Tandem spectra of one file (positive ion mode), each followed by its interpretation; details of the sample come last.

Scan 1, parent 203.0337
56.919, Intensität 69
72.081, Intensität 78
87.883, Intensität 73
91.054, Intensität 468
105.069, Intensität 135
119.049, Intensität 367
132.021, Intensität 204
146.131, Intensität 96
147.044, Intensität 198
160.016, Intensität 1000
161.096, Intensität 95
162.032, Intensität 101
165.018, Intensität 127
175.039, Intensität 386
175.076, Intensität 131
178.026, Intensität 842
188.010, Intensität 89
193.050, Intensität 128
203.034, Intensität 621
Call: Composition C11H7O4+; not identified further. (p = 1.00). tR 134 s.
Peak assignments: m/z 119.049 C8H7O+ (C3O3 lost); m/z 147.044 C9H7O2+ (C2O2 lost); m/z 162.032 C9H6O3+•; m/z 165.018 C8H5O4+ (C3H2 lost); m/z 175.039 C10H7O3+ (CO lost); m/z 178.026 C9H6O4+•; m/z 203.034 C11H7O4+ precursor

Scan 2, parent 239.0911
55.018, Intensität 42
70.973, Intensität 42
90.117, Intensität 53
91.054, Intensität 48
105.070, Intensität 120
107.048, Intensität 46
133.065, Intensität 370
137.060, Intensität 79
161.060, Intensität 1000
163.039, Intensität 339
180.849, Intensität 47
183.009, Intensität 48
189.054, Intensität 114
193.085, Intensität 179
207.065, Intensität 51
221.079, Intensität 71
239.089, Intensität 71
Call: C12H15O5+; most likely C12H14O5 as [M+H]+. No structure assigned. (p = 0.94). tR 129 s.
Peak assignments: m/z 55.018 C3H3O+; m/z 91.054 C7H7+; m/z 105.070 C8H9+; m/z 107.048 C7H7O+; m/z 133.065 C9H9O+; m/z 137.060 C8H9O2+; m/z 161.060 C10H9O2+ (C2H6O3 lost); m/z 163.039 C9H7O3+ (C3H8O2 lost); m/z 189.054 C11H9O3+ (CH6O2 lost); m/z 207.065 C11H11O4+ (CH4O lost); m/z 239.089 C12H15O5+ precursor

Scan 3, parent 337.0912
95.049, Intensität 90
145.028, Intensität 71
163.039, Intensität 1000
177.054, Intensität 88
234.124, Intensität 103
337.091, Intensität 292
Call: C16H17O8+; most likely C16H16O8 as [M+H]+. No structure assigned. Class: Cinnamic acids and derivatives. (p = 0.79). tR 122 s.
Ranked candidates for C16H16O8 [M+H]+: Dactylifric acid, O=C(C=Cc1ccc(O)c(O)c1)OC1C=C(C(=O)O)CC(O)C1O: 0.14; 3-Caffeoylquinic acid lactone, O=C(C=Cc1ccc(O)c(O)c1)OC1CC2(O)CC(OC2=O)C1O: 0.09; 4-o-caffeoylshikimic acid, O=C(C=Cc1ccc(O)c(O)c1)OC1C(O)C=C(C(=O)O)CC1O: 0.07; O=C(C=Cc1ccc(O)c(O)c1)OC12CC(O)C(O)C(C1)OC2=O: 0.05; not listed: 0.65
Peak assignments: m/z 95.049 C6H7O+; m/z 145.028 C9H5O2+; m/z 163.039 C9H7O3+; m/z 177.054 C10H9O3+; m/z 337.091 C16H17O8+ precursor

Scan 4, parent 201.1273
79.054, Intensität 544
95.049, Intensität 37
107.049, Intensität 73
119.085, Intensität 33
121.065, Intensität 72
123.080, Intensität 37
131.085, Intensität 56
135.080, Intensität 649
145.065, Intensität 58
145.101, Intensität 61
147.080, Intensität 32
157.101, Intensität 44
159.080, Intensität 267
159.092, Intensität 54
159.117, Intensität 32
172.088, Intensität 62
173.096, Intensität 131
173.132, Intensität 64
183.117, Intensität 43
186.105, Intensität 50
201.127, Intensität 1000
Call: Composition C14H17O+; not identified further. (p = 0.98). tR 137 s.
Peak assignments: m/z 79.054 C6H7+; m/z 95.049 C6H7O+; m/z 107.049 C7H7O+ (C7H10 lost); m/z 119.085 C9H11+ (C5H6O lost); m/z 121.065 C8H9O+ (C6H8 lost); m/z 123.080 C8H11O+ (C6H6 lost); m/z 131.085 C10H11+ (C4H6O lost); m/z 135.080 C9H11O+ (C5H6 lost); m/z 145.065 C10H9O+ (C4H8 lost); m/z 145.101 C11H13+ (C3H4O lost); m/z 147.080 C10H11O+ (C4H6 lost); m/z 157.101 C12H13+ (C2H4O lost); m/z 159.080 C11H11O+ (C3H6 lost); m/z 159.117 C12H15+ (C2H2O lost); m/z 173.096 C12H13O+ (C2H4 lost); m/z 173.132 C13H17+ (CO lost); m/z 183.117 C14H15+ (H2O lost); m/z 201.127 C14H17O+ precursor

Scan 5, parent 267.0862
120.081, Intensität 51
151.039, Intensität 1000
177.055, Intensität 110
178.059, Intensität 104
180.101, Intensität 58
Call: Unknown. tR 137 s.

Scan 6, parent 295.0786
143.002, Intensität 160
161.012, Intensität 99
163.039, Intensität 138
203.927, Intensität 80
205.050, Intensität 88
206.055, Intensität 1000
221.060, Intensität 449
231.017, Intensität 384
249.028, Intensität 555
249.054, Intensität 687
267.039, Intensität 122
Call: No annotation. tR 125 s.

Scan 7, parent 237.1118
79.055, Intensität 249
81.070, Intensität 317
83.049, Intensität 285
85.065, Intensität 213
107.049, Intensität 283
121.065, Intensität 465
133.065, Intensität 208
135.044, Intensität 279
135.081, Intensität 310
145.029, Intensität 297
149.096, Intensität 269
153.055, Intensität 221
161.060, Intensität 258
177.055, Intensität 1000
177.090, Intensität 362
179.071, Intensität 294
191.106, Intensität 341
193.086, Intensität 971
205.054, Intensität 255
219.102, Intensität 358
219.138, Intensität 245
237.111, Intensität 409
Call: Composition C13H17O4+; not identified further. (p = 1.00). tR 138 s.
Peak assignments: m/z 79.055 C6H7+; m/z 81.070 C6H9+; m/z 83.049 C5H7O+; m/z 85.065 C5H9O+; m/z 107.049 C7H7O+; m/z 121.065 C8H9O+; m/z 133.065 C9H9O+; m/z 135.044 C8H7O2+; m/z 135.081 C9H11O+; m/z 149.096 C10H13O+ (C3H4O3 lost); m/z 153.055 C8H9O3+ (C5H8O lost); m/z 161.060 C10H9O2+ (C3H8O2 lost); m/z 177.055 C10H9O3+ (C3H8O lost); m/z 177.090 C11H13O2+ (C2H4O2 lost); m/z 179.071 C10H11O3+ (C3H6O lost); m/z 191.106 C12H15O2+ (CH2O2 lost); m/z 193.086 C11H13O3+ (C2H4O lost); m/z 219.102 C13H15O3+ (H2O lost); m/z 237.111 C13H17O4+ precursor

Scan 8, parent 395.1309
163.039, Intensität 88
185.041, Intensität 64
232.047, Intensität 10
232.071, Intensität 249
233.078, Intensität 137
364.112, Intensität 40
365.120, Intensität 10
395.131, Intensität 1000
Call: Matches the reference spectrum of Syringin. Formula C17H24O9, ion [M+Na]+, structure COc1cc(C=CCO)cc(OC)c1OC1OC(CO)C(O)C(O)C1O. Isomers are not excluded. (Organic oxygen compounds / Organooxygen compounds). tR 125 s.
Peak assignments: m/z 185.041 C6H10NaO5+; m/z 232.071 C11H13NaO4+•; m/z 233.078 C11H14NaO4+; m/z 364.112 C16H21NaO8+•; m/z 365.120 C16H22NaO8+ (CH2O lost); m/z 395.131 C17H24NaO9+ precursor

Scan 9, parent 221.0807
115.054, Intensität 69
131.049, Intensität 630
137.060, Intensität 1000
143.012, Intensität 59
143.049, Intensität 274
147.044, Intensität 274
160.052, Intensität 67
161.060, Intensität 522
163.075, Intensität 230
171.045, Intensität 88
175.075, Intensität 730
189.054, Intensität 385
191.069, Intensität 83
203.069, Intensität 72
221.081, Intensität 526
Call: Composition C12H13O4+; not identified further. (p = 1.00). tR 93 s.
Peak assignments: m/z 115.054 C9H7+; m/z 131.049 C9H7O+ (C3H6O3 lost); m/z 137.060 C8H9O2+ (C4H4O2 lost); m/z 143.049 C10H7O+ (C2H6O3 lost); m/z 147.044 C9H7O2+ (C3H6O2 lost); m/z 161.060 C10H9O2+ (C2H4O2 lost); m/z 163.075 C10H11O2+ (C2H2O2 lost); m/z 171.045 C11H7O2+ (CH6O2 lost); m/z 175.075 C11H11O2+ (CH2O2 lost); m/z 189.054 C11H9O3+ (CH4O lost); m/z 221.081 C12H13O4+ precursor

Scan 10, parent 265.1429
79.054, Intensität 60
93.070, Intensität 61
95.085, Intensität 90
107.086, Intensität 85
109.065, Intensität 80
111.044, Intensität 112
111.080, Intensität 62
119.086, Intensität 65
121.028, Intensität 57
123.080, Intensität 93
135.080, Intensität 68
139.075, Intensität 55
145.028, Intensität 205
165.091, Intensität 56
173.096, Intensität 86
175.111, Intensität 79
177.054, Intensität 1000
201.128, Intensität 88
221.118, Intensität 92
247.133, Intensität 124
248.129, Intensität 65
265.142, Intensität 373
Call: Composition C15H21O4+; not identified further. (p = 1.00). tR 139 s.
Peak assignments: m/z 79.054 C6H7+; m/z 93.070 C7H9+; m/z 95.085 C7H11+; m/z 107.086 C8H11+; m/z 109.065 C7H9O+; m/z 111.044 C6H7O2+; m/z 111.080 C7H11O+; m/z 119.086 C9H11+; m/z 121.028 C7H5O2+; m/z 123.080 C8H11O+; m/z 135.080 C9H11O+; m/z 139.075 C8H11O2+; m/z 145.028 C9H5O2+; m/z 165.091 C10H13O2+; m/z 173.096 C12H13O+ (C3H8O3 lost); m/z 175.111 C12H15O+ (C3H6O3 lost); m/z 177.054 C10H9O3+ (C5H12O lost); m/z 201.128 C14H17O+ (CH2O2 + H2O lost); m/z 221.118 C13H17O3+ (C2H4O lost); m/z 247.133 C15H19O3+ (H2O lost); m/z 265.142 C15H21O4+ precursor

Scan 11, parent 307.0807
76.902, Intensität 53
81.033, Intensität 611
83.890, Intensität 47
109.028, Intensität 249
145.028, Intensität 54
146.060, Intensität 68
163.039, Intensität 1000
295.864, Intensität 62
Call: Composition C15H15O7+; not identified further. (p = 0.95). tR 104 s.
Peak assignments: m/z 81.033 C5H5O+; m/z 109.028 C6H5O2+; m/z 145.028 C9H5O2+; m/z 163.039 C9H7O3+

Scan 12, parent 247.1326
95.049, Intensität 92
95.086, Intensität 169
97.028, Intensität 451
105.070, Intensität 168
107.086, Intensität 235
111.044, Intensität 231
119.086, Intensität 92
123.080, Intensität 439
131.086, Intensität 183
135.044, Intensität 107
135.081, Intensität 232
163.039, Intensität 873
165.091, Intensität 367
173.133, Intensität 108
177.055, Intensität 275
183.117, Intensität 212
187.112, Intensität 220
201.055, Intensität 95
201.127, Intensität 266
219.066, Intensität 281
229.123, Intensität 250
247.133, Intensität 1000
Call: Level 4: C15H19O3+. tR 139 s.
Peak assignments: m/z 95.049 C6H7O+; m/z 95.086 C7H11+; m/z 97.028 C5H5O2+; m/z 105.070 C8H9+; m/z 107.086 C8H11+; m/z 111.044 C6H7O2+; m/z 119.086 C9H11+; m/z 123.080 C8H11O+; m/z 131.086 C10H11+; m/z 135.044 C8H7O2+; m/z 135.081 C9H11O+; m/z 163.039 C9H7O3+ (C6H12 lost); m/z 165.091 C10H13O2+ (C5H6O lost); m/z 173.133 C13H17+ (C2H2O3 lost); m/z 177.055 C10H9O3+ (C5H10 lost); m/z 183.117 C14H15+ (CH2O2 + H2O lost); m/z 187.112 C13H15O+ (C2H4O2 lost); m/z 201.127 C14H17O+ (CH2O2 lost); m/z 229.123 C15H17O2+ (H2O lost); m/z 247.133 C15H19O3+ precursor

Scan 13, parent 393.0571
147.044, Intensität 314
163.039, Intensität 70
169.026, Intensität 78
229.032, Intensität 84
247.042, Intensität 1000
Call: Not annotated. tR 121 s.

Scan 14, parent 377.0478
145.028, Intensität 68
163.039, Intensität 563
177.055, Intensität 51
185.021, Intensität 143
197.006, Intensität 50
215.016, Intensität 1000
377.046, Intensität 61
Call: C15H14NaO10+; most likely C15H14O10 as [M+Na]+. No structure assigned. (p = 1.00). tR 144 s.
Ranked candidates for C15H14O10 [M+Na]+: 2-caffeoylisocitric acid, O=C(O)CC(C(=O)O)C(OC(=O)C=Cc1ccc(O)c(O)c1)C(=O)O: 0.13; O=C(C=Cc1ccc(O)c(O)c1)OC1C(O)C(=O)OC1C(O)C(=O)O: 0.07; not listed: 0.80
Peak assignments: m/z 145.028 C9H5O2+; m/z 163.039 C9H7O3+; m/z 177.055 C10H9O3+; m/z 185.021 C9H6NaO3+; m/z 197.006 C6H6NaO6+; m/z 215.016 C6H8NaO7+; m/z 377.046 C15H14NaO10+ precursor

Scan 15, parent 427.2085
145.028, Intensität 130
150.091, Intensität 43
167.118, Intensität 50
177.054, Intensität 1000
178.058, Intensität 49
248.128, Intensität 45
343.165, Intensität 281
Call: C20H31N2O8+; most likely C20H30N2O8 as [M+H]+. No structure assigned. Class: Cinnamic acids and derivatives. (p = 0.93). tR 108 s.
Ranked candidates for C20H30N2O8 [M+H]+: COc1cc(C=CC(=O)NCCCCNCC(=O)C(O)C(O)C(O)CO)ccc1O (in silico): 0.21; not listed: 0.79
Peak assignments: m/z 145.028 C9H5O2+; m/z 150.091 C9H12NO+; m/z 167.118 C9H15N2O+; m/z 177.054 C10H9O3+; m/z 248.128 C14H18NO3+; m/z 343.165 C19H23N2O4+ (CH8O4 lost)

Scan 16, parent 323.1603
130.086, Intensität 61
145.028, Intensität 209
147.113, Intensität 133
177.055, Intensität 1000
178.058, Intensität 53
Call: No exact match. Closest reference: Feruloylputrescine, COc1cc(C=CC(=O)NCCCCN)ccc1O ([M+H]+ 265.1547), shifted by +58.0055 (+C2H2O2). Ion C16H23N2O5+, neutral C16H22N2O5. The link is tentative. tR 128 s.
Peak assignments: m/z 130.086 C6H12NO2+; m/z 145.028 C9H5O2+; m/z 147.113 C6H15N2O2+; m/z 177.055 C10H9O3+

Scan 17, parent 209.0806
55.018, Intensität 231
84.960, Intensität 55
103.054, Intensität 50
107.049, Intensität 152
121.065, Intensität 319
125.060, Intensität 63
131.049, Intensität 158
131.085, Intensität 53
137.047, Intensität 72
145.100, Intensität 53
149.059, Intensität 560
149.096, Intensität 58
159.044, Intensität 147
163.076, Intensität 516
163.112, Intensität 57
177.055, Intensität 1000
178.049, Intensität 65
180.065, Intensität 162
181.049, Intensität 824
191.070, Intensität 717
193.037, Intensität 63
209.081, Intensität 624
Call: Composition C11H13O4+; not identified further. (p = 1.00). tR 142 s.
Peak assignments: m/z 55.018 C3H3O+; m/z 103.054 C8H7+; m/z 107.049 C7H7O+; m/z 121.065 C8H9O+ (C3H4O3 lost); m/z 125.060 C7H9O2+ (C4H4O2 lost); m/z 131.049 C9H7O+ (C2H6O3 lost); m/z 131.085 C10H11+ (CH2O4 lost); m/z 149.059 C9H9O2+ (C2H4O2 lost); m/z 159.044 C10H7O2+ (CH6O2 lost); m/z 163.076 C10H11O2+ (CH2O2 lost); m/z 177.055 C10H9O3+ (CH4O lost); m/z 181.049 C9H9O4+ (C2H4 lost); m/z 191.070 C11H11O3+ (H2O lost); m/z 209.081 C11H13O4+ precursor

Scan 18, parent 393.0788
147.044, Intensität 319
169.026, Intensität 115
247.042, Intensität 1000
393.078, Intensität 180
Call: C16H18NaO10+; most likely C16H18O10 as [M+Na]+. No structure assigned. (p = 0.98). tR 116 s.
Peak assignments: m/z 147.044 C9H7O2+; m/z 169.026 C9H6NaO2+; m/z 247.042 C7H12NaO8+; m/z 393.078 C16H18NaO10+ precursor

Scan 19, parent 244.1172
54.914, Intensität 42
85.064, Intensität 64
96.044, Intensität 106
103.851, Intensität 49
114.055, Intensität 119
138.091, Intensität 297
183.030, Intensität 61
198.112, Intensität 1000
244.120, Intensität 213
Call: C11H18NO5+; most likely C11H17NO5 as [M+H]+. No structure assigned. Class: Carboxylic acids and derivatives. (p = 0.87). tR 110 s.
Peak assignments: m/z 85.064 C5H9O+; m/z 96.044 C5H6NO+; m/z 114.055 C5H8NO2+; m/z 138.091 C8H12NO+; m/z 198.112 C10H16NO3+ (CH2O2 lost); m/z 244.120 C11H18NO5+ precursor

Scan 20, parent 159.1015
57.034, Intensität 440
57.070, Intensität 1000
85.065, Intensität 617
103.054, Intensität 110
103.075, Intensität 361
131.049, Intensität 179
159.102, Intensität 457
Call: Composition C8H15O3+; not identified further. (p = 1.00). tR 139 s.
Ranked candidates: 3-oxopropyl 3-methylbutanoate, CC(C)CC(=O)OCCC=O as [M+H]+: 0.07; pentanoic acid 2,3-dihydroxy-propyl ester, CCCCC(=O)OCC(O)CO as [M+H-H2O]+: 0.04; 1,3-dihydroxypropan-2-yl 3-methylbutanoate, CC(C)CC(=O)OC(CO)CO as [M+H-H2O]+: 0.03; not listed: 0.86
Peak assignments: m/z 57.034 C3H5O+; m/z 57.070 C4H9+; m/z 85.065 C5H9O+ (C3H6O2 lost); m/z 103.075 C5H11O2+ (C3H4O lost); m/z 159.102 C8H15O3+ precursor

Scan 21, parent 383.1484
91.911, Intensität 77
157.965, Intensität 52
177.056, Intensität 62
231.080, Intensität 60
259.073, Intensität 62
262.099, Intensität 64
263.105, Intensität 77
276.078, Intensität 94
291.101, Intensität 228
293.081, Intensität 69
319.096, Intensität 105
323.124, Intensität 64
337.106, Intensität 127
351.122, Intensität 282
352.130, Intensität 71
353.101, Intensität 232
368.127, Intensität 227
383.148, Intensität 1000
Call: Composition C22H23O6+; not identified further. (p = 0.99). tR 143 s.
Peak assignments: m/z 231.080 C17H11O+; m/z 262.099 C18H14O2+•; m/z 276.078 C18H12O3+•; m/z 291.101 C19H15O3+ (C3H8O3 lost); m/z 293.081 C18H13O4+ (C4H10O2 lost); m/z 319.096 C20H15O4+ (C2H8O2 lost); m/z 337.106 C20H17O5+ (C2H6O lost); m/z 351.122 C21H19O5+ (CH4O lost); m/z 352.130 C21H20O5+•; m/z 353.101 C20H17O6+ (C2H6 lost); m/z 368.127 C21H20O6+•; m/z 383.148 C22H23O6+ precursor

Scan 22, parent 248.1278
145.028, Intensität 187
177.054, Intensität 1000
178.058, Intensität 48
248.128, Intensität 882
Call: Composition C14H18NO3+; not identified further. Class: Cinnamic acids and derivatives. (p = 1.00). tR 119 s.
Peak assignments: m/z 145.028 C9H5O2+; m/z 177.054 C10H9O3+ (C4H9N lost); m/z 248.128 C14H18NO3+ precursor

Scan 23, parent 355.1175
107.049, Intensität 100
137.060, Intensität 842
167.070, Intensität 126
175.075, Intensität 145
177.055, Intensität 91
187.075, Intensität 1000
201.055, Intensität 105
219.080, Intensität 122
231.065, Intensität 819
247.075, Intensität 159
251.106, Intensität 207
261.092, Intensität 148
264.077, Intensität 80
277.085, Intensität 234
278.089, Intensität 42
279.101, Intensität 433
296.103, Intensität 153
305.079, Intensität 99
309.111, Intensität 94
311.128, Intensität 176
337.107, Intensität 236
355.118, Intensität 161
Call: Composition C20H19O6+; not identified further. (p = 1.00). tR 145 s.
Peak assignments: m/z 107.049 C7H7O+; m/z 137.060 C8H9O2+; m/z 167.070 C9H11O3+; m/z 175.075 C11H11O2+; m/z 177.055 C10H9O3+; m/z 187.075 C12H11O2+; m/z 201.055 C12H9O3+; m/z 219.080 C16H11O+; m/z 231.065 C13H11O4+; m/z 247.075 C17H11O2+; m/z 251.106 C17H15O2+; m/z 261.092 C18H13O2+ (C2H6O4 lost); m/z 277.085 C18H13O3+ (C2H6O3 lost); m/z 279.101 C18H15O3+ (C2H4O3 lost); m/z 296.103 C18H16O4+•; m/z 309.111 C19H17O4+ (CH2O2 lost); m/z 311.128 C19H19O4+ (CO2 lost); m/z 337.107 C20H17O5+ (H2O lost); m/z 355.118 C20H19O6+ precursor

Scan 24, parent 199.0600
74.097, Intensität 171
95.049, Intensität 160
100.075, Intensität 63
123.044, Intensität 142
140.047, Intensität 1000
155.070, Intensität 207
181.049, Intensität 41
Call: [M+H]+, C9H10O5, COc1cc(C(=O)O)cc(OC)c1O, Syringic acid [level 2] Regioisomers cannot be ruled out by MS2. (Benzenoids > Benzene and substituted derivatives). tR 134 s.
Peak assignments: m/z 95.049 C6H7O+; m/z 123.044 C7H7O2+ (C2H4O3 lost); m/z 140.047 C7H8O3+•; m/z 155.070 C8H11O3+ (CO2 lost); m/z 181.049 C9H9O4+ (H2O lost)

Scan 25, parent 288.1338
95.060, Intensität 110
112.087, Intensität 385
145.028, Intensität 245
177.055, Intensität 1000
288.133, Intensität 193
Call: Composition C15H18N3O3+; not identified further. (p = 0.99). tR 127 s.
Peak assignments: m/z 95.060 C5H7N2+; m/z 112.087 C5H10N3+; m/z 145.028 C9H5O2+; m/z 177.055 C10H9O3+; m/z 288.133 C15H18N3O3+ precursor

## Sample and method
Source given for the study: C57BL/6N
Acquired on: Q Exactive
Study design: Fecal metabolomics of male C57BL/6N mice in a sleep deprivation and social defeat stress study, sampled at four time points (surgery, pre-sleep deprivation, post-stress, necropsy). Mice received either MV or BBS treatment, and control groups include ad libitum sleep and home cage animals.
Latitude and longitude as deposited: 42.06 N, 87.67 W
Extract: methanol-water (1:1)
Time: necropsy
Method: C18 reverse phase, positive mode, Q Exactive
Material: rodent bedding
Title: ONR Primary - Stool
